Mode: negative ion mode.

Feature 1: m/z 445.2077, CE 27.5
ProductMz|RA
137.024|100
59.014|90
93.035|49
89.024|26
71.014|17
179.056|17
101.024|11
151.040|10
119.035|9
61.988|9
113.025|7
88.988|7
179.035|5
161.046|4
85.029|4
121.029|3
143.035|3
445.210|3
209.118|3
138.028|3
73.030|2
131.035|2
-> Formula C21H34O10 ([M-H]-), rings plus double bonds: 5. No structure assigned.
Annotated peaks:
  59.014 C2H3O2-
  71.014 C3H3O2-
  88.988 C2HO4-
  89.024 C3H5O3-
  93.035 C6H5O-
  101.024 C4H5O3-
  113.025 C5H5O3-
  119.035 C4H7O4-
  137.024 C7H5O3-
  151.040 C8H7O3-
  161.046 C6H9O5-
  179.035 C9H7O4-
  179.056 C6H11O6-
  445.210 C21H33O10- precursor

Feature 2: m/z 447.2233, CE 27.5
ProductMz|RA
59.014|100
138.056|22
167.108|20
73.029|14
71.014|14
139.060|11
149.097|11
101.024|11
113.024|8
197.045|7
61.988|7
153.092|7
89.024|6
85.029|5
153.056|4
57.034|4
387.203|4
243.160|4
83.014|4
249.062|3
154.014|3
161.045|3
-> Likely formula C21H36O10 ([M-H]-, ion C21H35O10-). (p = 0.96).
Annotated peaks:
  59.014 C2H3O2-
  71.014 C3H3O2-
  73.029 C3H5O2-
  85.029 C4H5O2-
  89.024 C3H5O3-
  101.024 C4H5O3-
  113.024 C5H5O3-
  149.097 C10H13O-
  153.056 C8H9O3-
  153.092 C9H13O2-
  167.108 C10H15O2-
  197.045 C9H9O5-

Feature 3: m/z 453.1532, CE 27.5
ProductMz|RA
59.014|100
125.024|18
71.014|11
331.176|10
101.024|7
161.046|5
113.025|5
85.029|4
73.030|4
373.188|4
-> Level 4: C18H30O11P-.
Annotated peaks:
  59.014 C2H3O2-
  71.014 C3H3O2-
  73.030 C3H5O2-
  85.029 C4H5O2-
  101.024 C4H5O3-
  113.025 C5H5O3-
  125.024 C6H5O3-
  161.046 C6H9O5-
  331.176 C16H27O7-

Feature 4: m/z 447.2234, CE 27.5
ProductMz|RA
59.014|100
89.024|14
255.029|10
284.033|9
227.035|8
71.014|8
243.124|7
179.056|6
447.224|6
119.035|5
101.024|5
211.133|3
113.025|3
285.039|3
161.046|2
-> The ion is C21H35O10-. (p = 1.00).
Annotated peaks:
  59.014 C2H3O2-
  71.014 C3H3O2-
  89.024 C3H5O3-
  101.024 C4H5O3-
  119.035 C4H7O4-
  179.056 C6H11O6-
  227.035 C13H7O4-
  243.124 C12H19O5-
  447.224 C21H35O10- precursor

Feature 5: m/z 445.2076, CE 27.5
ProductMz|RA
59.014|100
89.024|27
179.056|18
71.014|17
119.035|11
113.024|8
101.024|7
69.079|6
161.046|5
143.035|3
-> Likely formula C21H34O10 ([M-H]-, ion C21H33O10-). Class: Prenol lipids. (p = 0.73).
Annotated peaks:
  59.014 C2H3O2-
  71.014 C3H3O2-
  89.024 C3H5O3-
  101.024 C4H5O3-
  113.024 C5H5O3-
  119.035 C4H7O4-
  161.046 C6H9O5-
  179.056 C6H11O6-
Possible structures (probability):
  CC(C=CC1(O)C(C)(C)CC(OC2OC(CO)C(O)C(O)C2O)CC1(C)O)=CC(=O)O as [M-H]- (0.05)
  CC(=O)C=CC=C1C(C)(C)CC(OC2OC(CO)C(O)C(O)C2O)CC1(C)O as [M+HCOO]- (0.04)
  CC(=CCC(COC1OC(CO)C(O)C(O)C1O)C(C)C(=O)O)CC1CC(C)C(=O)O1 as [M-H]- (0.03)
  none of these (0.88)

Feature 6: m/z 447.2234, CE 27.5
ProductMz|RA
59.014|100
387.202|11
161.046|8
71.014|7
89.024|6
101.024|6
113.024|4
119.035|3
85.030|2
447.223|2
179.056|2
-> The ion is C21H35O10-. Class: Prenol lipids. (p = 1.00).
Annotated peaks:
  59.014 C2H3O2-
  71.014 C3H3O2-
  89.024 C3H5O3-
  101.024 C4H5O3-
  161.046 C6H9O5-
  387.202 C19H31O8- loss of C2H4O2
  447.223 C21H35O10- precursor

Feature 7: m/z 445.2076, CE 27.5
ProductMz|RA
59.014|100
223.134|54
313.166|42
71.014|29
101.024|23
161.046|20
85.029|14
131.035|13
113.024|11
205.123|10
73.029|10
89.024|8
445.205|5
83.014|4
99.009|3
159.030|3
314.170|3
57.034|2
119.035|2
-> The ion is C21H33O10-. Class: Prenol lipids. (p = 0.99).
Annotated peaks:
  59.014 C2H3O2-
  71.014 C3H3O2-
  73.029 C3H5O2-
  83.014 C4H3O2-
  85.029 C4H5O2-
  89.024 C3H5O3-
  101.024 C4H5O3-
  113.024 C5H5O3-
  131.035 C5H7O4-
  161.046 C6H9O5-
  205.123 C13H17O2-
  223.134 C13H19O3-
  313.166 C16H25O6-
  445.205 C21H33O10- precursor

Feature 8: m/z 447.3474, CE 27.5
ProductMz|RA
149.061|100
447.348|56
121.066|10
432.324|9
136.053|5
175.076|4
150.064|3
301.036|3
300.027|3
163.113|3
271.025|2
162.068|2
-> Likely formula C28H48O4 ([M-H]-, ion C28H47O4-). Class: Prenol lipids. (p = 0.97).
Annotated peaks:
  121.066 C8H9O-
  149.061 C9H9O2-
  175.076 C11H11O2-
  447.348 C28H47O4- precursor

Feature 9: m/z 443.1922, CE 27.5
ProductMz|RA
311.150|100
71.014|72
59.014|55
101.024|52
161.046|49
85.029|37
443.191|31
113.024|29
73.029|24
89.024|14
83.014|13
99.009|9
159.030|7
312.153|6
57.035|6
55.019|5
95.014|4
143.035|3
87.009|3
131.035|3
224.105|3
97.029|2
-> Likely formula C21H32O10 ([M-H]-, ion C21H31O10-). Class: Prenol lipids. (p = 0.93).
Annotated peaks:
  55.019 C3H3O-
  57.035 C3H5O-
  59.014 C2H3O2-
  71.014 C3H3O2-
  73.029 C3H5O2-
  83.014 C4H3O2-
  85.029 C4H5O2-
  89.024 C3H5O3-
  95.014 C5H3O2-
  99.009 C4H3O3-
  101.024 C4H5O3-
  113.024 C5H5O3-
  159.030 C6H7O5-
  161.046 C6H9O5-
  311.150 C16H23O6-
  443.191 C21H31O10- precursor
Possible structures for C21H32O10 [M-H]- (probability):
  dihydrophaseic acid 4-O-glucoside, CC(C=CC1(O)C2(C)COC1(C)CC(OC1OC(CO)C(O)C(O)C1O)C2)=CC(=O)O (0.15)
  none of these (0.85)

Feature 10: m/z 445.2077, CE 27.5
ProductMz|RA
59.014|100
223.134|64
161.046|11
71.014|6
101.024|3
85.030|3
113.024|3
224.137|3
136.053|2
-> The ion is C21H33O10-. Class: Prenol lipids. (p = 0.99).
Annotated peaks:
  59.014 C2H3O2-
  71.014 C3H3O2-
  161.046 C6H9O5-
  223.134 C13H19O3-

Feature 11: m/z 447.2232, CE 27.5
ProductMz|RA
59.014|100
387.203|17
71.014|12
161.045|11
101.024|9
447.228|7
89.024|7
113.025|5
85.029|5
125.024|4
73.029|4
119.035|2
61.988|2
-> The ion is C21H35O10-. Class: Prenol lipids. (p = 1.00).
Annotated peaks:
  59.014 C2H3O2-
  71.014 C3H3O2-
  85.029 C4H5O2-
  89.024 C3H5O3-
  101.024 C4H5O3-
  113.025 C5H5O3-
  125.024 C6H5O3-
  161.045 C6H9O5-
  387.203 C19H31O8- loss of C2H4O2
  447.228 C21H35O10- precursor

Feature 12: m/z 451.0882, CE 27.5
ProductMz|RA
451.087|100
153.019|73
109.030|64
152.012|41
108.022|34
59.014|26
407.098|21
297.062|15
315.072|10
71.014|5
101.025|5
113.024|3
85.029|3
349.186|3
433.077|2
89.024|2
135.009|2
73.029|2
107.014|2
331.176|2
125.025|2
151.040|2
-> The ion is C20H19O12-. (p = 1.00).
Annotated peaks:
  59.014 C2H3O2-
  71.014 C3H3O2-
  85.029 C4H5O2-
  101.025 C4H5O3-
  108.022 C6H4O2-•
  109.030 C6H5O2-
  113.024 C5H5O3-
  152.012 C7H4O4-•
  153.019 C7H5O4-
  297.062 C13H13O8-
  315.072 C13H15O9-
  407.098 C19H19O10- loss of CO2
  451.087 C20H19O12- precursor

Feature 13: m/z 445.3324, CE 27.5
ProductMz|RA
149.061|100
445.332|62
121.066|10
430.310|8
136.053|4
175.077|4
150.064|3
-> C28H45O4- fits the precursor and fragments; [M-H]- of C28H46O4. Structure not assigned.
Annotated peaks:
  121.066 C8H9O-
  149.061 C9H9O2-
  445.332 C28H45O4- precursor

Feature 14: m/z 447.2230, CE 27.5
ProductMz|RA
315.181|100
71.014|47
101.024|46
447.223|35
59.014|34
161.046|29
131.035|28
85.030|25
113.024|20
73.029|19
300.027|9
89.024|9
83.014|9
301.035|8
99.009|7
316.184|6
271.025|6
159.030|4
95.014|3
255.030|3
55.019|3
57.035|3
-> The ion is C21H35O10-. Class: Prenol lipids. (p = 1.00).
Annotated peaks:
  59.014 C2H3O2-
  71.014 C3H3O2-
  73.029 C3H5O2-
  83.014 C4H3O2-
  85.030 C4H5O2-
  89.024 C3H5O3-
  99.009 C4H3O3-
  101.024 C4H5O3-
  113.024 C5H5O3-
  131.035 C5H7O4-
  159.030 C6H7O5-
  161.046 C6H9O5-
  315.181 C16H27O6-
  447.223 C21H35O10- precursor

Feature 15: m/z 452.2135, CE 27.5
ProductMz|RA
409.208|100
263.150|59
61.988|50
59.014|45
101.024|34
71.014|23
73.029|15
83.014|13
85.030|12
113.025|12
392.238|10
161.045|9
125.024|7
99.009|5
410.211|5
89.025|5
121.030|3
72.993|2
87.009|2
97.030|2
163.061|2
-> Ion formula probably C19H34NO11-. (p = 0.51).
Annotated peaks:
  59.014 C2H3O2-
  71.014 C3H3O2-
  73.029 C3H5O2-
  83.014 C4H3O2-
  85.030 C4H5O2-
  89.025 C3H5O3-
  99.009 C4H3O3-
  101.024 C4H5O3-
  113.025 C5H5O3-
  125.024 C6H5O3-
  161.045 C6H9O5-
  263.150 C12H23O6-
  409.208 C18H33O10- loss of HNCO

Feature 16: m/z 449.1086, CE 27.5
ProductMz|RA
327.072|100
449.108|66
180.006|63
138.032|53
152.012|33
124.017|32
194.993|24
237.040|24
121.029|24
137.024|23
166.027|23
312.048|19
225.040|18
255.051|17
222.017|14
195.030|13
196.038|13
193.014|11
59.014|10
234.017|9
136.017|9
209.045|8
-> Likely formula C21H22O11 ([M-H]-, ion C21H21O11-). (p = 0.99).
Annotated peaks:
  59.014 C2H3O2-
  121.029 C7H5O2-
  124.017 C6H4O3-•
  137.024 C7H5O3-
  138.032 C7H6O3-•
  152.012 C7H4O4-•
  166.027 C8H6O4-•
  193.014 C9H5O5-
  195.030 C9H7O5-
  196.038 C9H8O5-•
  209.045 C10H9O5-
  222.017 C10H6O6-•
  225.040 C10H9O6-
  237.040 C11H9O6-
  255.051 C11H11O7-
  312.048 C13H12O9-•
  327.072 C14H15O9-
  449.108 C21H21O11- precursor

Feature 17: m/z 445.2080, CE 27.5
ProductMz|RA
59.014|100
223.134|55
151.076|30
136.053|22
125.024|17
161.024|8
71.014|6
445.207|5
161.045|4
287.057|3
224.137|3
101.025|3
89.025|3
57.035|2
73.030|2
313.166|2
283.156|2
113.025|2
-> The ion is C21H33O10-. Class: Prenol lipids. (p = 0.99).
Annotated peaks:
  59.014 C2H3O2-
  71.014 C3H3O2-
  125.024 C6H5O3-
  136.053 C8H8O2-•
  151.076 C9H11O2-
  161.024 C9H5O3-
  223.134 C13H19O3-
  445.207 C21H33O10- precursor

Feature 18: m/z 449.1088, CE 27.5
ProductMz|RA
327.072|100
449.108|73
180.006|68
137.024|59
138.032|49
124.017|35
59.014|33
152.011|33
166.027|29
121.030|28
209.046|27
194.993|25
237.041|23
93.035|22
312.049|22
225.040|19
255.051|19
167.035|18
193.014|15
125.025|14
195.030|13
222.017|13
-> Likely formula C21H22O11 ([M-H]-, ion C21H21O11-). (p = 0.99).
Annotated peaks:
  59.014 C2H3O2-
  93.035 C6H5O-
  121.030 C7H5O2-
  124.017 C6H4O3-•
  125.025 C6H5O3-
  137.024 C7H5O3-
  138.032 C7H6O3-•
  152.011 C7H4O4-•
  166.027 C8H6O4-•
  167.035 C8H7O4-
  193.014 C9H5O5-
  195.030 C9H7O5-
  209.046 C10H9O5-
  222.017 C10H6O6-•
  225.040 C10H9O6-
  237.041 C11H9O6-
  255.051 C11H11O7-
  312.049 C13H12O9-•
  327.072 C14H15O9-
  449.108 C21H21O11- precursor

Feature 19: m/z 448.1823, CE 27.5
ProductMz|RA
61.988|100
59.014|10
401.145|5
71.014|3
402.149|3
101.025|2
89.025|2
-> Precursor ion composition C19H30NO11-; no structure assigned.
Annotated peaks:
  59.014 C2H3O2-
  401.145 C18H25O10- loss of CH5NO

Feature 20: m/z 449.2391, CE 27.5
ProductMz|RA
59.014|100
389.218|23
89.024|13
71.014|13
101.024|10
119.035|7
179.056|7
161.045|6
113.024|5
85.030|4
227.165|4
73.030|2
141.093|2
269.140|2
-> The ion is C21H37O10-. (p = 1.00).
Annotated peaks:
  59.014 C2H3O2-
  71.014 C3H3O2-
  85.030 C4H5O2-
  89.024 C3H5O3-
  101.024 C4H5O3-
  113.024 C5H5O3-
  119.035 C4H7O4-
  161.045 C6H9O5-
  179.056 C6H11O6-
  389.218 C19H33O8- loss of C2H4O2

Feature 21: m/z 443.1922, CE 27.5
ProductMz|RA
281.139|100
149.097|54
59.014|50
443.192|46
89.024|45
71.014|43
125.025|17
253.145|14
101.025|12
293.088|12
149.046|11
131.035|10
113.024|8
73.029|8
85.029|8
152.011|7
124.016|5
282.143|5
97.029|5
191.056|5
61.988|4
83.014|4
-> Likely formula C21H32O10 ([M-H]-, ion C21H31O10-). (p = 0.97).
Annotated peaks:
  59.014 C2H3O2-
  71.014 C3H3O2-
  73.029 C3H5O2-
  83.014 C4H3O2-
  85.029 C4H5O2-
  89.024 C3H5O3-
  97.029 C5H5O2-
  101.025 C4H5O3-
  113.024 C5H5O3-
  125.025 C6H5O3-
  131.035 C5H7O4-
  149.046 C5H9O5-
  149.097 C10H13O-
  191.056 C7H11O6-
  253.145 C14H21O4-
  281.139 C15H21O5-
  293.088 C11H17O9-
  443.192 C21H31O10- precursor

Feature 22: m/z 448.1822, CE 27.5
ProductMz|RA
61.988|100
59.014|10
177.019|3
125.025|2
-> Level 4: C19H30NO11-.
Annotated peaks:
  59.014 C2H3O2-

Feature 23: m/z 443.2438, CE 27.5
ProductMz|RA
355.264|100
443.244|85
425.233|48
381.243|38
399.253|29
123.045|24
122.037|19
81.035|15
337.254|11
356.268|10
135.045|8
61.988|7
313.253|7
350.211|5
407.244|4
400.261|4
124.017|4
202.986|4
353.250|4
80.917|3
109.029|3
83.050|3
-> The ion is C26H35O6-. (p = 0.99).
Annotated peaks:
  81.035 C5H5O-
  122.037 C7H6O2-•
  123.045 C7H7O2-
  135.045 C8H7O2-
  313.253 C22H33O-
  337.254 C24H33O-
  355.264 C24H35O2- loss of C2O4
  381.243 C25H33O3- loss of CH2O3
  399.253 C25H35O4- loss of CO2
  425.233 C26H33O5- loss of H2O
  443.244 C26H35O6- precursor

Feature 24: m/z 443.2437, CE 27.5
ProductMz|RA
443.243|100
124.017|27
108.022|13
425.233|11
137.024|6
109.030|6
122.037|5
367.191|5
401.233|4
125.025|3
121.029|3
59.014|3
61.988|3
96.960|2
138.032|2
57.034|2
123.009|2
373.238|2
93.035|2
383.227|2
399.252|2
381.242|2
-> The ion is C26H35O6-. (p = 1.00).
Annotated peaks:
  57.034 C3H5O-
  59.014 C2H3O2-
  93.035 C6H5O-
  108.022 C6H4O2-•
  109.030 C6H5O2-
  121.029 C7H5O2-
  122.037 C7H6O2-•
  124.017 C6H4O3-•
  125.025 C6H5O3-
  137.024 C7H5O3-
  367.191 C23H27O4- loss of C3H8O2
  373.238 C23H33O4- loss of C3H2O2
  401.233 C24H33O5- loss of C2H2O
  425.233 C26H33O5- loss of H2O
  443.243 C26H35O6- precursor

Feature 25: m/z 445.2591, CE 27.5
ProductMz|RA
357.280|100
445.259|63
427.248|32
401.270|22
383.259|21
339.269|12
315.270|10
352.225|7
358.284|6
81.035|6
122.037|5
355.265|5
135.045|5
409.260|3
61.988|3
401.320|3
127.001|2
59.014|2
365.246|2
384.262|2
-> Likely formula C26H38O6 ([M-H]-, ion C26H37O6-). (p = 0.96).
Annotated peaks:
  81.035 C5H5O-
  135.045 C8H7O2-
  315.270 C22H35O-
  339.269 C24H35O-
  355.265 C24H35O2- loss of C2H2O4
  357.280 C24H37O2- loss of C2O4
  383.259 C25H35O3- loss of CH2O3
  401.270 C25H37O4- loss of CO2
  427.248 C26H35O5- loss of H2O
  445.259 C26H37O6- precursor
Possible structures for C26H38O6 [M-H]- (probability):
  O=C(O)C1(CCCCCCc2cc(O)cc(O)c2CCCCCCC2(C(=O)O)CC2)CC1 (0.22)
  O=C(O)C1(CCCCCCc2cc(CCCCCCC3(C(=O)O)CC3)c(O)cc2O)CC1 (0.08)
  O=C(O)C1(CCCCCCc2ccc(O)c(CCCCCCC3(C(=O)O)CC3)c2O)CC1 (0.07)
  O=C(O)C1(CCCCCCc2c(O)ccc(O)c2CCCCCCC2(C(=O)O)CC2)CC1 (0.07)
  O=C(O)CCCCC=CCC=CCCCCCCCCCc1cc(O)cc(O)c1C(=O)O (in silico) (0.06)
  none of these (0.50)

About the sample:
Study organism: Ardisia japonica
Acquired on: Q Exactive
Title: Reference metabolome of Ardisia japonica, several tissues, redundant spectra removed
